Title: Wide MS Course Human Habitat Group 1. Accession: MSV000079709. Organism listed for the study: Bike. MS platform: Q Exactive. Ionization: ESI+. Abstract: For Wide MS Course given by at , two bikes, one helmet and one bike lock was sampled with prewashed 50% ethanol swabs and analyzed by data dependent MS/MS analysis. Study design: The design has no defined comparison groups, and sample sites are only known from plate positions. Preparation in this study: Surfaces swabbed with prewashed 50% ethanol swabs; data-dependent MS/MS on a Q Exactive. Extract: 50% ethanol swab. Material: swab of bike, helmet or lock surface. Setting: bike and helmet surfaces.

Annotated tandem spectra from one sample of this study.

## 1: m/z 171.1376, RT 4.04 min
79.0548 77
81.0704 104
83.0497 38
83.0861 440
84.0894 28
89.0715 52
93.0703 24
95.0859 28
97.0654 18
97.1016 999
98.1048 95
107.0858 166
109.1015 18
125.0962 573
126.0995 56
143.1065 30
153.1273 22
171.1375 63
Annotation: Composition C10H19O2+; not identified further. Possibly formed in the source.
Peaks:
- m/z 79.0548 C6H7+
- m/z 81.0704 C6H9+
- m/z 83.0861 C6H11+
- m/z 97.1016 C7H13+
- m/z 107.0858 C8H11+
- m/z 171.1375 precursor

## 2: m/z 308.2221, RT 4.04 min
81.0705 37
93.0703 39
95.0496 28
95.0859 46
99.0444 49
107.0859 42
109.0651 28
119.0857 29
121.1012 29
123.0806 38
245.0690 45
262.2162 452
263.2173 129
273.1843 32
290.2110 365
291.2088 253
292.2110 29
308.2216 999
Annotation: Composition C18H30NO3+; not identified further.
Peaks:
- m/z 81.0705 C6H9+
- m/z 93.0703 C7H9+
- m/z 95.0496 C6H7O+
- m/z 95.0859 C7H11+
- m/z 99.0444 C5H7O2+
- m/z 107.0859 C8H11+
- m/z 109.0651 C7H9O+
- m/z 119.0857 C9H11+
- m/z 262.2162 C17H28NO+
- m/z 273.1843 C18H25O2+
- m/z 290.2110 C18H28NO2+
- m/z 308.2216 precursor

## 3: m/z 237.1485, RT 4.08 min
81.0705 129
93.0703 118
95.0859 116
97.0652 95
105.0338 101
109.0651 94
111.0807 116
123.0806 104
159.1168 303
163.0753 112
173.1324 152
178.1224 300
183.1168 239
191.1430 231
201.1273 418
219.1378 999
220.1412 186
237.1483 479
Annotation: Composition C14H21O3+; not identified further.
Peaks:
- m/z 81.0705 C6H9+
- m/z 93.0703 C7H9+
- m/z 95.0859 C7H11+
- m/z 97.0652 C6H9O+
- m/z 105.0338 C7H5O+
- m/z 109.0651 C7H9O+
- m/z 111.0807 C7H11O+
- m/z 159.1168 C12H15+
- m/z 163.0753 C10H11O2+
- m/z 173.1324 C13H17+
- m/z 183.1168 C14H15+
- m/z 191.1430 C13H19O+
- m/z 201.1273 C14H17O+
- m/z 219.1378 C14H19O2+
- m/z 237.1483 precursor

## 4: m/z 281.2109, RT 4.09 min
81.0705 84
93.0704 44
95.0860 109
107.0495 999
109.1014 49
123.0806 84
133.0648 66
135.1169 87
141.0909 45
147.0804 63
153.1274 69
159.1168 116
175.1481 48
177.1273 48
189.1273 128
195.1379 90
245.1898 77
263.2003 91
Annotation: Composition C17H29O3+; not identified further.
Peaks:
- m/z 81.0705 C6H9+
- m/z 93.0704 C7H9+
- m/z 95.0860 C7H11+
- m/z 107.0495 C7H7O+
- m/z 109.1014 C8H13+
- m/z 133.0648 C9H9O+
- m/z 135.1169 C10H15+
- m/z 141.0909 C8H13O2+
- m/z 147.0804 C10H11O+
- m/z 153.1274 C10H17O+
- m/z 175.1481 C13H19+
- m/z 177.1273 C12H17O+
- m/z 195.1379 C12H19O2+
- m/z 245.1898 C17H25O+
- m/z 263.2003 C17H27O2+

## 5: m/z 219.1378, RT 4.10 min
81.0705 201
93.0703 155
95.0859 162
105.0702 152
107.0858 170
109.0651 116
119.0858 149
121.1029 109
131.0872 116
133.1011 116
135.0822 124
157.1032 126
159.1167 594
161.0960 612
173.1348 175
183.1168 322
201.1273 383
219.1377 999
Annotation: Composition C14H19O2+; not identified further. Possibly an in-source product of 3.
Peaks:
- m/z 81.0705 C6H9+
- m/z 93.0703 C7H9+
- m/z 95.0859 C7H11+
- m/z 105.0702 C8H9+
- m/z 107.0858 C8H11+
- m/z 109.0651 C7H9O+
- m/z 119.0858 C9H11+
- m/z 133.1011 C10H13+
- m/z 159.1167 C12H15+
- m/z 161.0960 C11H13O+
- m/z 183.1168 C14H15+
- m/z 201.1273 C14H17O+
- m/z 219.1377 precursor

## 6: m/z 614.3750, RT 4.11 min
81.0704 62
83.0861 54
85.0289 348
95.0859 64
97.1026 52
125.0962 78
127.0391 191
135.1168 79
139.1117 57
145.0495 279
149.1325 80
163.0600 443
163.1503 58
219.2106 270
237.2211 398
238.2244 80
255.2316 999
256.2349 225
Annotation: Ion C28H56NO13+, likely [M+NH4]+ of C28H52O13; structure open.
Peaks:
- m/z 81.0704 C6H9+
- m/z 83.0861 C6H11+
- m/z 85.0289 C4H5O2+
- m/z 95.0859 C7H11+
- m/z 127.0391 C6H7O3+
- m/z 135.1168 C10H15+
- m/z 139.1117 C9H15O+
- m/z 145.0495 C6H9O4+
- m/z 149.1325 C11H17+
- m/z 163.0600 C6H11O5+
- m/z 219.2106 C16H27+
- m/z 237.2211 C16H29O+
- m/z 255.2316 C16H31O2+

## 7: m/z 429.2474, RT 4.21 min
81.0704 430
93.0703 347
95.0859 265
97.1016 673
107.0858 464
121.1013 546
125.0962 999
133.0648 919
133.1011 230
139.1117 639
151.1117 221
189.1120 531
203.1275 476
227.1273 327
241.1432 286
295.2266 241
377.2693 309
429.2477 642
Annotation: Formula only (level 4): ion C22H37O8+; adduct uncertain.
Peaks:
- m/z 81.0704 C6H9+
- m/z 93.0703 C7H9+
- m/z 95.0859 C7H11+
- m/z 97.1016 C7H13+
- m/z 107.0858 C8H11+
- m/z 133.0648 C9H9O+
- m/z 133.1011 C10H13+
- m/z 139.1117 C9H15O+
- m/z 151.1117 C10H15O+
- m/z 189.1120 C9H17O4+
- m/z 203.1275 C10H19O4+
- m/z 227.1273 C12H19O4+
- m/z 241.1432 C13H21O4+
- m/z 295.2266 C18H31O3+
- m/z 429.2477 precursor

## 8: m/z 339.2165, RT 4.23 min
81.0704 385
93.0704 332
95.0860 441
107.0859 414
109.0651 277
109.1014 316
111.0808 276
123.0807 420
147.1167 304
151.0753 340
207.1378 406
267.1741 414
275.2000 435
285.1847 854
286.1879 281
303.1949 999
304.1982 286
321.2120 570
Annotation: Composition C19H31O5+; not identified further.
Peaks:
- m/z 81.0704 C6H9+
- m/z 93.0704 C7H9+
- m/z 95.0860 C7H11+
- m/z 107.0859 C8H11+
- m/z 109.0651 C7H9O+
- m/z 109.1014 C8H13+
- m/z 111.0808 C7H11O+
- m/z 147.1167 C11H15+
- m/z 151.0753 C9H11O2+
- m/z 207.1378 C13H19O2+
- m/z 267.1741 C19H23O+
- m/z 275.2000 C18H27O2+
- m/z 285.1847 C19H25O2+
- m/z 303.1949 C19H27O3+

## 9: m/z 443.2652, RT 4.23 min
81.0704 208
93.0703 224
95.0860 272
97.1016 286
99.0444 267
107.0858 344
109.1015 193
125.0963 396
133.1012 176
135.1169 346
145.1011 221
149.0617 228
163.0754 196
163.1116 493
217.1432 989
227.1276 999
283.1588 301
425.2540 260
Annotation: Ion C23H39O8+, likely [M+H]+ of C23H38O8; structure open.
Peaks:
- m/z 81.0704 C6H9+
- m/z 93.0703 C7H9+
- m/z 95.0860 C7H11+
- m/z 97.1016 C7H13+
- m/z 99.0444 C5H7O2+
- m/z 107.0858 C8H11+
- m/z 109.1015 C8H13+
- m/z 133.1012 C10H13+
- m/z 135.1169 C10H15+
- m/z 145.1011 C11H13+
- m/z 163.0754 C10H11O2+
- m/z 163.1116 C11H15O+
- m/z 217.1432 C11H21O4+
- m/z 227.1276 C12H19O4+
- m/z 425.2540 C23H37O7+

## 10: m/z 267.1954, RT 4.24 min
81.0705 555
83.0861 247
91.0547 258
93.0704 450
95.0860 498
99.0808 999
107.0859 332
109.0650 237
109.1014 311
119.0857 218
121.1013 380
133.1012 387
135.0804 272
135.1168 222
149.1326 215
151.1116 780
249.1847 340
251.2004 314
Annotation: Composition C16H27O3+; not identified further.
Peaks:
- m/z 81.0705 C6H9+
- m/z 83.0861 C6H11+
- m/z 91.0547 C7H7+
- m/z 93.0704 C7H9+
- m/z 95.0860 C7H11+
- m/z 99.0808 C6H11O+
- m/z 107.0859 C8H11+
- m/z 109.0650 C7H9O+
- m/z 109.1014 C8H13+
- m/z 119.0857 C9H11+
- m/z 133.1012 C10H13+
- m/z 135.0804 C9H11O+
- m/z 135.1168 C10H15+
- m/z 149.1326 C11H17+
- m/z 151.1116 C10H15O+
- m/z 249.1847 C16H25O2+

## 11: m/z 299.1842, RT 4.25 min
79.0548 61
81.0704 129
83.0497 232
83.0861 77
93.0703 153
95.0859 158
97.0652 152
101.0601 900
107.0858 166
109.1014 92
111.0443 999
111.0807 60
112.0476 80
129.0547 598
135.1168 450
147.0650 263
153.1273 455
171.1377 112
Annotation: Composition C16H27O5+; not identified further.
Peaks:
- m/z 79.0548 C6H7+
- m/z 81.0704 C6H9+
- m/z 83.0497 C5H7O+
- m/z 83.0861 C6H11+
- m/z 93.0703 C7H9+
- m/z 95.0859 C7H11+
- m/z 97.0652 C6H9O+
- m/z 101.0601 C5H9O2+
- m/z 107.0858 C8H11+
- m/z 109.1014 C8H13+
- m/z 111.0443 C6H7O2+
- m/z 111.0807 C7H11O+
- m/z 129.0547 C6H9O3+
- m/z 135.1168 C10H15+
- m/z 147.0650 C6H11O4+
- m/z 153.1273 C10H17O+
- m/z 171.1377 C10H19O2+

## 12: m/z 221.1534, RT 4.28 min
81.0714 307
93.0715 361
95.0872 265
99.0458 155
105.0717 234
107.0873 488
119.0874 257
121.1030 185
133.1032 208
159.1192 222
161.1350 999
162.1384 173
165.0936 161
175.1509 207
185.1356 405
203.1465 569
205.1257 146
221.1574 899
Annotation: No annotation.

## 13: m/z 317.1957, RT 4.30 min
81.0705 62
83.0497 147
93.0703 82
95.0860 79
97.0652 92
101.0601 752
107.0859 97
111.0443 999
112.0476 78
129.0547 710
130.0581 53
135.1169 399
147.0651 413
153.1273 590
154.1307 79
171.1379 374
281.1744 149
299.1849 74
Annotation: Ion C16H29O6+, likely [M+H]+ of C16H28O6; structure open.
Peaks:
- m/z 81.0705 C6H9+
- m/z 83.0497 C5H7O+
- m/z 93.0703 C7H9+
- m/z 95.0860 C7H11+
- m/z 97.0652 C6H9O+
- m/z 101.0601 C5H9O2+
- m/z 107.0859 C8H11+
- m/z 111.0443 C6H7O2+
- m/z 129.0547 C6H9O3+
- m/z 135.1169 C10H15+
- m/z 147.0651 C6H11O4+
- m/z 153.1273 C10H17O+
- m/z 171.1379 C10H19O2+
- m/z 281.1744 C16H25O4+
- m/z 299.1849 C16H27O5+

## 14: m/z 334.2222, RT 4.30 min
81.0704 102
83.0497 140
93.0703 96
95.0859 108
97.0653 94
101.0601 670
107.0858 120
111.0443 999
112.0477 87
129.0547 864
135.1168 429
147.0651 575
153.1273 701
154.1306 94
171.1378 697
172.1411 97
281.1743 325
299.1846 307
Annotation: Ion C16H32NO6+, likely [M+NH4]+ of C16H28O6; structure open.
Peaks:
- m/z 81.0704 C6H9+
- m/z 83.0497 C5H7O+
- m/z 93.0703 C7H9+
- m/z 95.0859 C7H11+
- m/z 97.0653 C6H9O+
- m/z 101.0601 C5H9O2+
- m/z 107.0858 C8H11+
- m/z 111.0443 C6H7O2+
- m/z 129.0547 C6H9O3+
- m/z 135.1168 C10H15+
- m/z 147.0651 C6H11O4+
- m/z 153.1273 C10H17O+
- m/z 171.1378 C10H19O2+
- m/z 281.1743 C16H25O4+
- m/z 299.1846 C16H27O5+
Structure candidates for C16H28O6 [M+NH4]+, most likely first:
- O=C(O)CCCCCCCCCOC(=O)CCCCC(=O)O (in silico), p=0.17
- not listed, p=0.83

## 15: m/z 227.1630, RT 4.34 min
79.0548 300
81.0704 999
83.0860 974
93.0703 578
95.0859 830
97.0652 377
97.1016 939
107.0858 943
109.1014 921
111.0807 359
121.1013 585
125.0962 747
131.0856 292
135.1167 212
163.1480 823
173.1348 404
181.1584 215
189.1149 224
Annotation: [M+H-H2O]+ of Brassylic acid (C13H24O4); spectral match. O=C(O)CCCCCCCCCCCC(=O)O Shorthand FA 13:1;O2. Branching and double-bond position are not determined by this spectrum.
Peaks:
- m/z 79.0548 C6H7+
- m/z 81.0704 C6H9+
- m/z 83.0860 C6H11+
- m/z 93.0703 C7H9+
- m/z 95.0859 C7H11+
- m/z 97.0652 C6H9O+
- m/z 97.1016 C7H13+
- m/z 107.0858 C8H11+
- m/z 109.1014 C8H13+
- m/z 111.0807 C7H11O+
- m/z 131.0856 C10H11+
- m/z 135.1167 C10H15+
- m/z 163.1480 C12H19+
- m/z 181.1584 C12H21O+

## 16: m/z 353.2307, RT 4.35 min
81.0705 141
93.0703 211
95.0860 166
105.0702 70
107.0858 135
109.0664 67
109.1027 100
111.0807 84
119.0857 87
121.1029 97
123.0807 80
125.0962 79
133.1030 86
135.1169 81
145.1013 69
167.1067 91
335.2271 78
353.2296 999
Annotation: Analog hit: Sterebin A | CC(=O)C=CC1C(C)(O)C(O)C(O)C2C(C)(C)CCCC21C | [M+H]+ | delta +42.0106 | +C2H2O. (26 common, 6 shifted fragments) So [M+H]+ of C20H32O5. The formula is firmer than the structure.
Peaks:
- m/z 81.0705 C6H9+
- m/z 93.0703 C7H9+
- m/z 95.0860 C7H11+
- m/z 105.0702 C8H9+
- m/z 107.0858 C8H11+
- m/z 111.0807 C7H11O+
- m/z 119.0857 C9H11+
- m/z 135.1169 C10H15+
- m/z 145.1013 C11H13+
- m/z 167.1067 C10H15O2+
- m/z 353.2296 precursor

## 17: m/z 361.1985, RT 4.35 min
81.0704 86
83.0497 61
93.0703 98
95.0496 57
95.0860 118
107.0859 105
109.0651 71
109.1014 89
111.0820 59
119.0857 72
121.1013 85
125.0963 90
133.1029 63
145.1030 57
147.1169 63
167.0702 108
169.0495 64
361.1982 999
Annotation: Composition C19H30NaO5+; not identified further. This ion alone may not settle the call.
Peaks:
- m/z 81.0704 C6H9+
- m/z 83.0497 C5H7O+
- m/z 93.0703 C7H9+
- m/z 95.0496 C6H7O+
- m/z 95.0860 C7H11+
- m/z 107.0859 C8H11+
- m/z 109.0651 C7H9O+
- m/z 109.1014 C8H13+
- m/z 119.0857 C9H11+
- m/z 147.1169 C11H15+
- m/z 167.0702 C9H11O3+
- m/z 169.0495 C8H9O4+
- m/z 361.1982 precursor

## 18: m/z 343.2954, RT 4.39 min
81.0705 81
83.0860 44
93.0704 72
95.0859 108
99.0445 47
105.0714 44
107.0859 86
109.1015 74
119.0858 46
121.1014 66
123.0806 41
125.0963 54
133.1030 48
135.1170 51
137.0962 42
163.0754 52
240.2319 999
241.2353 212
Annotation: Composition C19H39N2O3+; not identified further.
Peaks:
- m/z 81.0705 C6H9+
- m/z 83.0860 C6H11+
- m/z 93.0704 C7H9+
- m/z 95.0859 C7H11+
- m/z 99.0445 C5H7O2+
- m/z 107.0859 C8H11+
- m/z 109.1015 C8H13+
- m/z 119.0858 C9H11+
- m/z 135.1170 C10H15+
- m/z 137.0962 C9H13O+
- m/z 163.0754 C10H11O2+
- m/z 240.2319 C15H30NO+

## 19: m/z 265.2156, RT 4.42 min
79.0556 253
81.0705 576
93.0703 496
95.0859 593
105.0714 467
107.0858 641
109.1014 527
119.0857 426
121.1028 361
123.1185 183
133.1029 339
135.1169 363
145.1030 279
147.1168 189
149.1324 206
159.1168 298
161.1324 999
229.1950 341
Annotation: Composition C17H29O2+; not identified further.
Peaks:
- m/z 81.0705 C6H9+
- m/z 93.0703 C7H9+
- m/z 95.0859 C7H11+
- m/z 107.0858 C8H11+
- m/z 109.1014 C8H13+
- m/z 119.0857 C9H11+
- m/z 135.1169 C10H15+
- m/z 147.1168 C11H15+
- m/z 149.1324 C11H17+
- m/z 161.1324 C12H17+
- m/z 229.1950 C17H25+

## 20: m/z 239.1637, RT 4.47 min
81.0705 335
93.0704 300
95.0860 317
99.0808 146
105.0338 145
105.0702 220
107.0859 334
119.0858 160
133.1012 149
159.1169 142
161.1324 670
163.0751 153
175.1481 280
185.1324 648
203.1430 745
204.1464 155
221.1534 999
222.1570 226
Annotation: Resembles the [M+H]+ spectrum of 7-methylidene-10-oxo-4-propan-2-ylundec-5-enoic acid (C=C(C=CC(CCC(=O)O)C(C)C)CCC(C)=O, m/z 253.1798); the precursor differs by -CH2. 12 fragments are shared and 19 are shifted. Ion C14H23O3+, neutral C14H22O3. The link is tentative.
Peaks:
- m/z 81.0705 C6H9+
- m/z 93.0704 C7H9+
- m/z 95.0860 C7H11+
- m/z 105.0702 C8H9+
- m/z 107.0859 C8H11+
- m/z 119.0858 C9H11+
- m/z 133.1012 C10H13+
- m/z 159.1169 C12H15+
- m/z 161.1324 C12H17+
- m/z 175.1481 C13H19+
- m/z 185.1324 C14H17+
- m/z 203.1430 C14H19O+
- m/z 221.1534 C14H21O2+

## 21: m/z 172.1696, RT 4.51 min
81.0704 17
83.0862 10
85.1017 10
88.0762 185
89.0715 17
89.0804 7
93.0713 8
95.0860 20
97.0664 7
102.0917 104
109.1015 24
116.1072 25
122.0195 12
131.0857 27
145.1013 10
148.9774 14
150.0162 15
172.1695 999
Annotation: Ion C10H22NO+, likely [M+H]+ of C10H21NO; structure open.
Peaks:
- m/z 81.0704 C6H9+
- m/z 83.0862 C6H11+
- m/z 85.1017 C6H13+
- m/z 88.0762 C4H10NO+
- m/z 95.0860 C7H11+
- m/z 102.0917 C5H12NO+
- m/z 109.1015 C8H13+
- m/z 116.1072 C6H14NO+
- m/z 172.1695 precursor
Structure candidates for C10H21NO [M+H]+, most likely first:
- Decanamide, CCCCCCCCCC(N)=O, p=0.19
- not listed, p=0.81

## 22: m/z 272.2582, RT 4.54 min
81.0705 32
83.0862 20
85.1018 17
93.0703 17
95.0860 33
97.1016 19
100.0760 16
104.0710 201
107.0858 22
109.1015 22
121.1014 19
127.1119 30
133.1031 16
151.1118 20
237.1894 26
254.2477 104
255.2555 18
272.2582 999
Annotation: Composition C16H34NO2+; not identified further.
Peaks:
- m/z 81.0705 C6H9+
- m/z 83.0862 C6H11+
- m/z 85.1018 C6H13+
- m/z 93.0703 C7H9+
- m/z 95.0860 C7H11+
- m/z 97.1016 C7H13+
- m/z 100.0760 C5H10NO+
- m/z 104.0710 C4H10NO2+
- m/z 107.0858 C8H11+
- m/z 109.1015 C8H13+
- m/z 127.1119 C8H15O+
- m/z 254.2477 C16H32NO+
- m/z 272.2582 precursor

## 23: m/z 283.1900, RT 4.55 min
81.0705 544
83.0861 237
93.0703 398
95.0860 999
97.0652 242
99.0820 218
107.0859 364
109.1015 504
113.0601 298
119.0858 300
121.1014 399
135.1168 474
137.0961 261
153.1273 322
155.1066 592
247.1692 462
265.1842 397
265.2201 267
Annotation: Composition C16H27O4+; not identified further.
Peaks:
- m/z 81.0705 C6H9+
- m/z 83.0861 C6H11+
- m/z 93.0703 C7H9+
- m/z 95.0860 C7H11+
- m/z 97.0652 C6H9O+
- m/z 107.0859 C8H11+
- m/z 109.1015 C8H13+
- m/z 113.0601 C6H9O2+
- m/z 119.0858 C9H11+
- m/z 135.1168 C10H15+
- m/z 137.0961 C9H13O+
- m/z 153.1273 C10H17O+
- m/z 155.1066 C9H15O2+
- m/z 247.1692 C16H23O2+

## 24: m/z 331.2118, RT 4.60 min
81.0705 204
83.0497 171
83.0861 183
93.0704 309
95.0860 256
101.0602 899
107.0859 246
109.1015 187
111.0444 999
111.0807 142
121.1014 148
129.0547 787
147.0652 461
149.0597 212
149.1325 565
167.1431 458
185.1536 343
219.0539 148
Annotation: Ion C17H31O6+, likely [M+H]+ of C17H30O6; structure open.
Peaks:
- m/z 81.0705 C6H9+
- m/z 83.0497 C5H7O+
- m/z 83.0861 C6H11+
- m/z 93.0704 C7H9+
- m/z 95.0860 C7H11+
- m/z 101.0602 C5H9O2+
- m/z 107.0859 C8H11+
- m/z 109.1015 C8H13+
- m/z 111.0444 C6H7O2+
- m/z 111.0807 C7H11O+
- m/z 129.0547 C6H9O3+
- m/z 147.0652 C6H11O4+
- m/z 149.0597 C9H9O2+
- m/z 149.1325 C11H17+
- m/z 167.1431 C11H19O+
- m/z 185.1536 C11H21O2+
Structure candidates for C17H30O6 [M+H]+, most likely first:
- O=C(O)CCCCCCCCCCOC(=O)CCCCC(=O)O (in silico), p=0.08
- CCCCCCCCC(CC(=O)O)OC(=O)CCCCC(=O)O (in silico), p=0.03
- not listed, p=0.89

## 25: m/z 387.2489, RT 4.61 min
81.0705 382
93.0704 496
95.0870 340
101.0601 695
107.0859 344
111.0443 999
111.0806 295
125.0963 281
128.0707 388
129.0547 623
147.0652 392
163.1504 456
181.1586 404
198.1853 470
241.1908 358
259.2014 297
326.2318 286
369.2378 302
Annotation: C19H35N2O6+ fits the precursor and fragments; [M+H]+ of C19H34N2O6. Structure not assigned.
Peaks:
- m/z 81.0705 C6H9+
- m/z 93.0704 C7H9+
- m/z 101.0601 C5H9O2+
- m/z 107.0859 C8H11+
- m/z 111.0443 C6H7O2+
- m/z 111.0806 C7H11O+
- m/z 128.0707 C6H10NO2+
- m/z 129.0547 C6H9O3+
- m/z 147.0652 C6H11O4+
- m/z 181.1586 C12H21O+
- m/z 198.1853 C12H24NO+
- m/z 241.1908 C13H25N2O2+
- m/z 259.2014 C13H27N2O3+
- m/z 369.2378 C19H33N2O5+

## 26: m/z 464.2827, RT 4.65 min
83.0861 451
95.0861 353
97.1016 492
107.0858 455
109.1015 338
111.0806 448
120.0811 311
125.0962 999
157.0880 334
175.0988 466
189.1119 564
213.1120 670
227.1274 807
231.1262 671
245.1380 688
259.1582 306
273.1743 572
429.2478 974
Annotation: Composition C22H42NO9+; not identified further.
Peaks:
- m/z 83.0861 C6H11+
- m/z 95.0861 C7H11+
- m/z 97.1016 C7H13+
- m/z 107.0858 C8H11+
- m/z 109.1015 C8H13+
- m/z 111.0806 C7H11O+
- m/z 157.0880 C11H11N+•
- m/z 175.0988 C11H13NO+•
- m/z 189.1119 C9H17O4+
- m/z 213.1120 C11H17O4+
- m/z 227.1274 C12H19O4+
- m/z 231.1262 C14H17NO2+•
- m/z 245.1380 C12H21O5+
- m/z 429.2478 C22H37O8+

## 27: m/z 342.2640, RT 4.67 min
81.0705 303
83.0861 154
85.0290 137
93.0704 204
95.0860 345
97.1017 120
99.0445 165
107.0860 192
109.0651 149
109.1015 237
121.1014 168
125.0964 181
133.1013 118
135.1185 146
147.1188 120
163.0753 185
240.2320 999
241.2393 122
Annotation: Composition C19H36NO4+; not identified further.
Peaks:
- m/z 81.0705 C6H9+
- m/z 83.0861 C6H11+
- m/z 85.0290 C4H5O2+
- m/z 93.0704 C7H9+
- m/z 95.0860 C7H11+
- m/z 97.1017 C7H13+
- m/z 99.0445 C5H7O2+
- m/z 107.0860 C8H11+
- m/z 109.0651 C7H9O+
- m/z 109.1015 C8H13+
- m/z 133.1013 C10H13+
- m/z 163.0753 C10H11O2+
- m/z 240.2320 C15H30NO+

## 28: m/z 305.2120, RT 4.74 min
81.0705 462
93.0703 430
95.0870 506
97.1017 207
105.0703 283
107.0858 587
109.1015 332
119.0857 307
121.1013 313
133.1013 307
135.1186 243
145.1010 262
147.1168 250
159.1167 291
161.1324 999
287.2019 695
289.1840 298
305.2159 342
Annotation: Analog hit: FA 18:4;O | [M+H-H2O]+ | delta +30.0106 | +CH2O. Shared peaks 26, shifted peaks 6. That gives C19H29O3+. The link is tentative.
Peaks:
- m/z 81.0705 C6H9+
- m/z 93.0703 C7H9+
- m/z 97.1017 C7H13+
- m/z 105.0703 C8H9+
- m/z 107.0858 C8H11+
- m/z 109.1015 C8H13+
- m/z 119.0857 C9H11+
- m/z 133.1013 C10H13+
- m/z 145.1010 C11H13+
- m/z 147.1168 C11H15+
- m/z 159.1167 C12H15+
- m/z 161.1324 C12H17+
- m/z 287.2019 C19H27O2+

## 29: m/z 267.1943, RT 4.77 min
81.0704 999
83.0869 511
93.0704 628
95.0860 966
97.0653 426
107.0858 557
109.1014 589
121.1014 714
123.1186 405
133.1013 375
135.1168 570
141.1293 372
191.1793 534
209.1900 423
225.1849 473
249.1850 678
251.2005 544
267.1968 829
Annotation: Composition C16H27O3+; not identified further.
Peaks:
- m/z 81.0704 C6H9+
- m/z 93.0704 C7H9+
- m/z 95.0860 C7H11+
- m/z 97.0653 C6H9O+
- m/z 107.0858 C8H11+
- m/z 109.1014 C8H13+
- m/z 133.1013 C10H13+
- m/z 135.1168 C10H15+
- m/z 191.1793 C14H23+
- m/z 209.1900 C14H25O+
- m/z 225.1849 C14H25O2+
- m/z 249.1850 C16H25O2+
- m/z 267.1968 precursor
